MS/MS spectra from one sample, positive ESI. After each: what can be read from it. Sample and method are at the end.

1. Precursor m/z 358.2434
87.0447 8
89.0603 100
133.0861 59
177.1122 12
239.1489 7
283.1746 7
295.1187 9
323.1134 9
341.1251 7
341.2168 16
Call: Ion C15H36NO8+, likely [M+NH4]+ of C15H32O8; structure open. Likely class: Organooxygen compounds. Confidence 0.97. Retention 3.7 min.
Chance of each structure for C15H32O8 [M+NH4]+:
  COCCOCCOCCOCCOCCOCCOCCO (0.08)
  OCCCOCCOCCOCCOCCOCCOCCO (0.05)
  not listed (0.87)
Fragment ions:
  239.1489: C10H23O6+
  177.1122: C8H17O4+
  133.0861: C6H13O3+
  89.0603: C4H9O2+
  87.0447: C4H7O2+

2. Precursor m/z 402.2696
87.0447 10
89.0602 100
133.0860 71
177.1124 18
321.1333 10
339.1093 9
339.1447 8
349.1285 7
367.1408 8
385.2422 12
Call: Ion C17H40NO9+, likely [M+NH4]+ of C17H36O9; structure open. Confidence 0.98. Retention 4.0 min.
Fragment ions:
  177.1124: C8H17O4+
  133.0860: C6H13O3+
  89.0602: C4H9O2+
  87.0447: C4H7O2+

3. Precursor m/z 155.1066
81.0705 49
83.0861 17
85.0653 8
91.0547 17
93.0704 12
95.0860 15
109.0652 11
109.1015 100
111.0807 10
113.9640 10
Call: The ion is C9H15O2+. Confidence 1.00. Retention 4.1 min.
Fragment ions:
  111.0807: C7H11O+
  109.1015: C8H13+
  109.0652: C7H9O+
  95.0860: C7H11+
  93.0704: C7H9+
  91.0547: C7H7+
  85.0653: C5H9O+
  83.0861: C6H11+
  81.0705: C6H9+

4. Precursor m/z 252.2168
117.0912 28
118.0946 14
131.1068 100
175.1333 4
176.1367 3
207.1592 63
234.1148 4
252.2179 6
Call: Ion C12H30NO4+, likely [M+NH4]+ of C12H26O4; structure open. Confidence 0.93. Retention 4.5 min.
Fragment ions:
  252.2179: C12H30NO4+ precursor
  207.1592: C10H23O4+
  131.1068: C7H15O2+
  117.0912: C6H13O2+

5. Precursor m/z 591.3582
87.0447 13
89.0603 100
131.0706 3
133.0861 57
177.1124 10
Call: HO-PEG13-OH, C26H54O14, [M+H]+, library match (level 2). SMILES C(O)COCCOCCOCCOCCOCCOCCOCCOCCOCCOCCOCCOCCO. Retention 4.5 min.
Fragment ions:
  177.1124: C8H17O4+
  133.0861: C6H13O3+
  131.0706: C6H11O3+
  89.0603: C4H9O2+
  87.0447: C4H7O2+

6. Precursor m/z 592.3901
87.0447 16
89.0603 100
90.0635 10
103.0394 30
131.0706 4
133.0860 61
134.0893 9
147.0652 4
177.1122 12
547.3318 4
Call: Ion C26H58NO13+, likely [M+NH4]+ of C26H54O13; structure open. Confidence 0.91. Retention 4.5 min.
Fragment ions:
  177.1122: C8H17O4+
  133.0860: C6H13O3+
  131.0706: C6H11O3+
  103.0394: C4H7O3+
  89.0603: C4H9O2+
  87.0447: C4H7O2+

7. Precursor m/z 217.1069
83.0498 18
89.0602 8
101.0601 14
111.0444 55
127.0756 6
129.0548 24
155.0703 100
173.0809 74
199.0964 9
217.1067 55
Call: The ion is C10H17O5+. Confidence 0.99. Retention 4.5 min.
Fragment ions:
  217.1067: C10H17O5+ precursor
  199.0964: C10H15O4+
  173.0809: C8H13O4+
  155.0703: C8H11O3+
  129.0548: C6H9O3+
  127.0756: C7H11O2+
  111.0444: C6H7O2+
  101.0601: C5H9O2+
  89.0602: C4H9O2+
  83.0498: C5H7O+

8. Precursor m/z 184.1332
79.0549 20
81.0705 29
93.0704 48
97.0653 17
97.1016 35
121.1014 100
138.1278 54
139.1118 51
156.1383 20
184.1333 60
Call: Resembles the [M+H-H2O]+ spectrum of Sebacic acid (O=C(O)CCCCCCCCC(=O)O, m/z 185.1172); the precursor differs by +HN -O. (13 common, 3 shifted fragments) That gives C10H18NO2+. Treat the relationship as a lead only. Retention 4.9 min.
Fragment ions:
  184.1333: C10H18NO2+ precursor
  156.1383: C9H18NO+
  139.1118: C9H15O+
  138.1278: C9H16N+
  121.1014: C9H13+
  97.1016: C7H13+
  97.0653: C6H9O+
  93.0704: C7H9+
  81.0705: C6H9+
  79.0549: C6H7+

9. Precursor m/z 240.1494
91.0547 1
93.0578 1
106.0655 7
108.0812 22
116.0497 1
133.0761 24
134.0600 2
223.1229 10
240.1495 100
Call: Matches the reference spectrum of Ditolylguanidine. Formula C15H17N3, ion [M+H]+, structure Cc1ccccc1NC(=N)Nc1ccccc1C. Retention 5.0 min.
Fragment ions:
  240.1495: C15H18N3+ precursor
  223.1229: C15H15N2+
  133.0761: C8H9N2+
  116.0497: C8H6N+
  108.0812: C7H10N+
  106.0655: C7H8N+
  91.0547: C7H7+

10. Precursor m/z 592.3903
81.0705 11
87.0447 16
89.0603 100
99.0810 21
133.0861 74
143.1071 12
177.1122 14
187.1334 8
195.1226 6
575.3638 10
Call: Ion C26H58NO13+, likely [M+NH4]+ of C26H54O13; structure open. Confidence 0.98. Retention 5.4 min.
Fragment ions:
  575.3638: C26H55O13+
  195.1226: C8H19O5+
  187.1334: C10H19O3+
  177.1122: C8H17O4+
  143.1071: C8H15O2+
  133.0861: C6H13O3+
  99.0810: C6H11O+
  89.0603: C4H9O2+
  87.0447: C4H7O2+
  81.0705: C6H9+

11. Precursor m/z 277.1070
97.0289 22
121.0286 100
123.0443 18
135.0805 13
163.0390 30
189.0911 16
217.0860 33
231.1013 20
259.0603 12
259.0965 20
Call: Ion C15H17O5+, likely [M+H]+ of C15H16O5; structure open. Confidence 0.87. Retention 5.6 min.
Fragment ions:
  259.0965: C15H15O4+
  231.1013: C14H15O3+
  217.0860: C13H13O3+
  189.0911: C12H13O2+
  163.0390: C9H7O3+
  135.0805: C9H11O+
  123.0443: C7H7O2+
  121.0286: C7H5O2+
  97.0289: C5H5O2+

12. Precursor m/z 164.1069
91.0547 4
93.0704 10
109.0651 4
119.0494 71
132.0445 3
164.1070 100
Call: The ion is C10H14NO+. Likely class: Benzene and substituted derivatives. Confidence 1.00. Retention 5.6 min.
Fragment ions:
  164.1070: C10H14NO+ precursor
  119.0494: C8H7O+
  109.0651: C7H9O+
  93.0704: C7H9+
  91.0547: C7H7+

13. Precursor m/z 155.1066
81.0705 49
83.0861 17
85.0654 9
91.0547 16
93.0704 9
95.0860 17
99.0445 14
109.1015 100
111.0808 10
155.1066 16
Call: The ion is C9H15O2+. Confidence 1.00. Retention 5.7 min.
Fragment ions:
  155.1066: C9H15O2+ precursor
  111.0808: C7H11O+
  109.1015: C8H13+
  99.0445: C5H7O2+
  95.0860: C7H11+
  93.0704: C7H9+
  91.0547: C7H7+
  85.0654: C5H9O+
  83.0861: C6H11+
  81.0705: C6H9+

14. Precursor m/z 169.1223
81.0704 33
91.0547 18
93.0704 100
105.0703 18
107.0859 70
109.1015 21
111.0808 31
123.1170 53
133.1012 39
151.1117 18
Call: Ion C10H17O2+, likely [M+H]+ of C10H16O2; structure open. Confidence 0.95. Retention 5.8 min.
Fragment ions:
  151.1117: C10H15O+
  133.1012: C10H13+
  123.1170: C9H15+
  111.0808: C7H11O+
  109.1015: C8H13+
  107.0859: C8H11+
  105.0703: C8H9+
  93.0704: C7H9+
  91.0547: C7H7+
  81.0704: C6H9+

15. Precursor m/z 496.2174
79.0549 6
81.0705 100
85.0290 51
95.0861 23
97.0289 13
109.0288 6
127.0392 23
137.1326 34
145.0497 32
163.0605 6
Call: Formula C24H30O10 ([M+NH4]+), rings plus double bonds: 10. No structure assigned. Retention 5.8 min.
Fragment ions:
  163.0605: C6H11O5+
  145.0497: C6H9O4+
  137.1326: C10H17+
  127.0392: C6H7O3+
  109.0288: C6H5O2+
  97.0289: C5H5O2+
  95.0861: C7H11+
  85.0290: C4H5O2+
  81.0705: C6H9+
  79.0549: C6H7+

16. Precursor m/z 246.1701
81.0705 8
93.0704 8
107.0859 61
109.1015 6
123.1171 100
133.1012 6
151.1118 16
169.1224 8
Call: The ion is C12H24NO4+. Likely class: Prenol lipids. Confidence 1.00. Retention 5.8 min.
Fragment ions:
  169.1224: C10H17O2+
  151.1118: C10H15O+
  133.1012: C10H13+
  123.1171: C9H15+
  109.1015: C8H13+
  107.0859: C8H11+
  93.0704: C7H9+
  81.0705: C6H9+

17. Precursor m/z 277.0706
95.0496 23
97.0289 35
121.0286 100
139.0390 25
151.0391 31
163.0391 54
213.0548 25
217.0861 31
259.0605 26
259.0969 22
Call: The ion is C14H13O6+. Confidence 0.98. Retention 5.9 min.
Fragment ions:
  259.0605: C14H11O5+
  213.0548: C13H9O3+
  163.0391: C9H7O3+
  151.0391: C8H7O3+
  139.0390: C7H7O3+
  121.0286: C7H5O2+
  97.0289: C5H5O2+
  95.0496: C6H7O+

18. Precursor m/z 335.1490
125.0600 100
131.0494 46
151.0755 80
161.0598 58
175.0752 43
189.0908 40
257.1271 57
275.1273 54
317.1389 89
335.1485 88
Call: The ion is C18H23O6+. Confidence 0.94. Retention 6.0 min.
Fragment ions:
  335.1485: C18H23O6+ precursor
  317.1389: C18H21O5+
  189.0908: C12H13O2+
  175.0752: C11H11O2+
  161.0598: C10H9O2+
  151.0755: C9H11O2+
  131.0494: C9H7O+
  125.0600: C7H9O2+

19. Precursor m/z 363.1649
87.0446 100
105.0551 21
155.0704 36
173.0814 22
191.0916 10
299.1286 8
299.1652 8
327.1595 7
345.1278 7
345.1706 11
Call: Ion C16H27O9+, likely [M+H]+ of C16H26O9; structure open. Likely class: Carboxylic acids and derivatives. Confidence 0.94. Retention 6.1 min.
Chance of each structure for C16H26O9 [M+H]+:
  CC(O)CC(=O)OC(C)CC(=O)OC(C)CC(=O)OC(C)CC(=O)O (0.50)
  not listed (0.50)
Fragment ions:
  191.0916: C8H15O5+
  173.0814: C8H13O4+
  155.0704: C8H11O3+
  105.0551: C4H9O3+
  87.0446: C4H7O2+

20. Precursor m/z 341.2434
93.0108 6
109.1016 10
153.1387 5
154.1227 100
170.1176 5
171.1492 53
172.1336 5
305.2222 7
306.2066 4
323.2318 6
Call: Ion C18H33N2O4+, likely [M+H]+ of C18H32N2O4; structure open. Confidence 0.86. Retention 6.3 min.
Fragment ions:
  306.2066: C18H28NO3+
  172.1336: C9H18NO2+
  171.1492: C9H19N2O+
  170.1176: C9H16NO2+
  154.1227: C9H16NO+
  153.1387: C9H17N2+
  109.1016: C8H13+

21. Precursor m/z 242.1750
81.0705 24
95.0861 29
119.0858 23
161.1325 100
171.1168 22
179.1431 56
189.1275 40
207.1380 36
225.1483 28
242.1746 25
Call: The ion is C13H24NO3+. Confidence 0.99. Retention 6.3 min.
Fragment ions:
  242.1746: C13H24NO3+ precursor
  225.1483: C13H21O3+
  207.1380: C13H19O2+
  189.1275: C13H17O+
  179.1431: C12H19O+
  171.1168: C13H15+
  161.1325: C12H17+
  119.0858: C9H11+
  95.0861: C7H11+
  81.0705: C6H9+

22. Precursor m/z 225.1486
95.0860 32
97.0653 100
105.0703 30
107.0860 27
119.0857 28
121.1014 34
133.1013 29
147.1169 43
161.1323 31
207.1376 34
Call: The ion is C13H21O3+. Confidence 1.00. Retention 6.3 min.
Fragment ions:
  207.1376: C13H19O2+
  161.1323: C12H17+
  147.1169: C11H15+
  133.1013: C10H13+
  121.1014: C9H13+
  119.0857: C9H11+
  107.0860: C8H11+
  105.0703: C8H9+
  97.0653: C6H9O+
  95.0860: C7H11+

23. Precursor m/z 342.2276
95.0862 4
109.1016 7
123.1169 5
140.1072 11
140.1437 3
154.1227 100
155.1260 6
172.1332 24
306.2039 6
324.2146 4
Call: Ion C18H32NO5+, likely [M+H]+ of C18H31NO5; structure open. Confidence 0.95. Retention 6.4 min.
Chance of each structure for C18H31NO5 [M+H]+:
  O=C(O)CCCCCCCC(=O)NCC1(CC(=O)O)CCCCC1 (in silico) (0.12)
  not listed (0.88)
Fragment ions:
  172.1332: C9H18NO2+
  154.1227: C9H16NO+
  140.1072: C8H14NO+
  123.1169: C9H15+
  109.1016: C8H13+
  95.0862: C7H11+

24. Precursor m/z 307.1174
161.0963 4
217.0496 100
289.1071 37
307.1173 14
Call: Ion C16H19O6+, likely [M+H]+ of C16H18O6; structure open. Confidence 0.94. Retention 6.4 min.
Fragment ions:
  307.1173: C16H19O6+ precursor
  289.1071: C16H17O5+
  217.0496: C12H9O4+

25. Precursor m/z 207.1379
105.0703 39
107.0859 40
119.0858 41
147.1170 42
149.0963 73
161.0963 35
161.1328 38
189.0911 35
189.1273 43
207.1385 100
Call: Ion C13H19O2+, likely [M+H]+ of C13H18O2; structure open. Confidence 0.78. Retention 6.5 min.
Chance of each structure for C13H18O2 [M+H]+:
  4-Oxo-b-ionone, CC(=O)C=CC1=C(C)C(=O)CCC1(C)C (0.07)
  CC1=CCC2(O1)C(C)=CC(=O)CC2(C)C (0.06)
  3,5,5-trimethyl-4-[(E)-3-oxobut-1-enyl]cyclohex-3-en-1-one, CC(=O)C=CC1=C(C)CC(=O)CC1(C)C (0.05)
  not listed (0.82)
Fragment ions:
  207.1385: C13H19O2+ precursor
  189.1273: C13H17O+
  161.1328: C12H17+
  161.0963: C11H13O+
  149.0963: C10H13O+
  147.1170: C11H15+
  119.0858: C9H11+
  107.0859: C8H11+
  105.0703: C8H9+

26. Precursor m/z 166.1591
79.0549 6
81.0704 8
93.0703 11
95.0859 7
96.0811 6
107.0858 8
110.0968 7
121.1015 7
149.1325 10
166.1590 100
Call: The ion is C11H20N+. Possibly formed in the source. Confidence 0.98. Retention 6.5 min.
Fragment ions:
  166.1590: C11H20N+ precursor
  149.1325: C11H17+
  121.1015: C9H13+
  110.0968: C7H12N+
  107.0858: C8H11+
  96.0811: C6H10N+
  95.0859: C7H11+
  93.0703: C7H9+
  81.0704: C6H9+
  79.0549: C6H7+

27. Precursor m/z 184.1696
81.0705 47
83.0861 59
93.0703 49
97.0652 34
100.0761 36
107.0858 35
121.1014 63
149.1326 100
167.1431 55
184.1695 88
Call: The ion is C11H22NO+. Confidence 1.00. Retention 6.5 min.
Chance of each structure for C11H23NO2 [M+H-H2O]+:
  3-hydroxyundecanamide, CCCCCCCCC(O)CC(N)=O (0.05)
  not listed (0.95)
Fragment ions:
  184.1695: C11H22NO+ precursor
  167.1431: C11H19O+
  149.1326: C11H17+
  121.1014: C9H13+
  107.0858: C8H11+
  100.0761: C5H10NO+
  97.0652: C6H9O+
  93.0703: C7H9+
  83.0861: C6H11+
  81.0705: C6H9+

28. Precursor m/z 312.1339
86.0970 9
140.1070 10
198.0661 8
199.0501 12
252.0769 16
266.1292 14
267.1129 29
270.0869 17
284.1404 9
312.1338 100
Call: [M+H]+ of C17H17N3O3: Imazaquin, CC(C)C1(C)NC(c2nc3ccccc3cc2C(=O)O)=NC1=O. Confidence 0.94. Retention 6.6 min.
Chance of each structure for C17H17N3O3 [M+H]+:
  Imazaquin, CC(C)C1(C)NC(c2nc3ccccc3cc2C(=O)O)=NC1=O (0.94)
  not listed (0.06)
Fragment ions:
  312.1338: C17H18N3O3+ precursor
  284.1404: C16H18N3O2+
  267.1129: C16H15N2O2+
  266.1292: C16H16N3O+
  252.0769: C14H10N3O2+
  199.0501: C11H7N2O2+
  198.0661: C11H8N3O+
  86.0970: C5H12N+

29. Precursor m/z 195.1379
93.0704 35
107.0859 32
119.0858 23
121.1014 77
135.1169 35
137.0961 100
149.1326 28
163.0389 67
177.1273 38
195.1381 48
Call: The ion is C12H19O2+. Confidence 1.00. Retention 6.6 min.
Fragment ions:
  195.1381: C12H19O2+ precursor
  177.1273: C12H17O+
  149.1326: C11H17+
  137.0961: C9H13O+
  135.1169: C10H15+
  121.1014: C9H13+
  119.0858: C9H11+
  107.0859: C8H11+
  93.0704: C7H9+

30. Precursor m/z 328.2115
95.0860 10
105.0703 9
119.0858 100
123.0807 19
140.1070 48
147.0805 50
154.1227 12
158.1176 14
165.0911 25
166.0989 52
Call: The ion is C17H30NO5+. Confidence 0.91. Retention 6.7 min.
Fragment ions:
  166.0989: C10H14O2+•
  165.0911: C10H13O2+
  158.1176: C8H16NO2+
  154.1227: C9H16NO+
  147.0805: C10H11O+
  140.1070: C8H14NO+
  123.0807: C8H11O+
  119.0858: C9H11+
  105.0703: C8H9+
  95.0860: C7H11+

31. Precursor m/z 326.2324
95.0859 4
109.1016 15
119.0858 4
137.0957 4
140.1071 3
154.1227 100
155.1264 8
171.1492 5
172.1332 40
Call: Ion C18H32NO4+, likely [M+H]+ of C18H31NO4; structure open. Confidence 0.86. Retention 6.8 min.
Fragment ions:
  172.1332: C9H18NO2+
  154.1227: C9H16NO+
  137.0957: C9H13O+
  109.1016: C8H13+

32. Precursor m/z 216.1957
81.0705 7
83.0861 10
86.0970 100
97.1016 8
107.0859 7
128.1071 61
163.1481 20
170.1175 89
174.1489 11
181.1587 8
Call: The ion is C12H26NO2+. Confidence 1.00. Retention 6.8 min.
Fragment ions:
  181.1587: C12H21O+
  174.1489: C9H20NO2+
  163.1481: C12H19+
  107.0859: C8H11+
  97.1016: C7H13+
  83.0861: C6H11+
  81.0705: C6H9+

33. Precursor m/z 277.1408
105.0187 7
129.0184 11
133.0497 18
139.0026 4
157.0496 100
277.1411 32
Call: Ion C14H22NaO4+, likely [M+Na]+ of C14H22O4; structure open. Another ion of the same compound would help confirm this. Confidence 0.91. Retention 6.8 min.
Fragment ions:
  277.1411: C14H22NaO4+ precursor
  157.0496: C7H9O4+
  133.0497: C5H9O4+
  129.0184: C5H5O4+
  105.0187: C3H5O4+

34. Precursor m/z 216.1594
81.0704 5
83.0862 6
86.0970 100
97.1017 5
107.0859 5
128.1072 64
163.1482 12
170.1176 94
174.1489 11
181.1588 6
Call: Ethyl 3-(N-butylacetamido)propionate, C11H21NO3, [M+H]+, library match (level 2). SMILES CCCCN(CCC(=O)OCC)C(C)=O. Retention 6.8 min.
Fragment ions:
  174.1489: C9H20NO2+
  170.1176: C9H16NO2+
  128.1072: C7H14NO+
  86.0970: C5H12N+

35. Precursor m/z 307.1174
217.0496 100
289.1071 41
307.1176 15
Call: Ion C16H19O6+, likely [M+H]+ of C16H18O6; structure open. Confidence 0.94. Retention 6.9 min.
Fragment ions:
  307.1176: C16H19O6+ precursor
  289.1071: C16H17O5+
  217.0496: C12H9O4+

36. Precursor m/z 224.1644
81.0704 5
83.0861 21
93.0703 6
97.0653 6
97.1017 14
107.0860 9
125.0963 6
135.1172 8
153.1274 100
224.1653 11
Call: The ion is C13H22NO2+. Confidence 0.98. Retention 6.9 min.
Fragment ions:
  224.1653: C13H22NO2+ precursor
  153.1274: C10H17O+
  135.1172: C10H15+
  125.0963: C8H13O+
  107.0860: C8H11+
  97.1017: C7H13+
  97.0653: C6H9O+
  93.0703: C7H9+
  83.0861: C6H11+
  81.0704: C6H9+

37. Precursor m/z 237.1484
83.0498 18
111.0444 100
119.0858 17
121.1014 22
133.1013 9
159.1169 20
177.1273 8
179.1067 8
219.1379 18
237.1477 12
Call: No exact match. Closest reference: 7-methylidene-10-oxo-4-propan-2-ylundec-5-enoic acid, C=C(C=CC(CCC(=O)O)C(C)C)CCC(C)=O ([M+H]+ 253.1798), shifted by -16.0313 (-CH4). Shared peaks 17, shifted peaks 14. That gives C14H20O3 ([M+H]+). The formula is firmer than the structure. Retention 6.9 min.
Fragment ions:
  237.1477: C14H21O3+ precursor
  219.1379: C14H19O2+
  179.1067: C11H15O2+
  177.1273: C12H17O+
  159.1169: C12H15+
  133.1013: C10H13+
  121.1014: C9H13+
  119.0858: C9H11+
  111.0444: C6H7O2+

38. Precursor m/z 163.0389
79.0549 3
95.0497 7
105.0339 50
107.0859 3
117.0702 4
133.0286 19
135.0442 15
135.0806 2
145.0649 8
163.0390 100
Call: The ion is C9H7O3+. Confidence 0.99. Retention 6.9 min.
Fragment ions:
  163.0390: C9H7O3+ precursor
  135.0442: C8H7O2+
  133.0286: C8H5O2+
  105.0339: C7H5O+
  79.0549: C6H7+

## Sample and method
Source given for the study: environmental samples
Acquired on: Q Exactive
Preparation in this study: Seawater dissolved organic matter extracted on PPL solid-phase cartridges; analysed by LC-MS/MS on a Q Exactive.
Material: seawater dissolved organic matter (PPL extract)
Setting: coastal survey (MBHUI)
Extract: PPL solid phase extraction
Project: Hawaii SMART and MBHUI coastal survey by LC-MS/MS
Keywords: DOM, Hawaii, Non-targeted LC-MS/MS
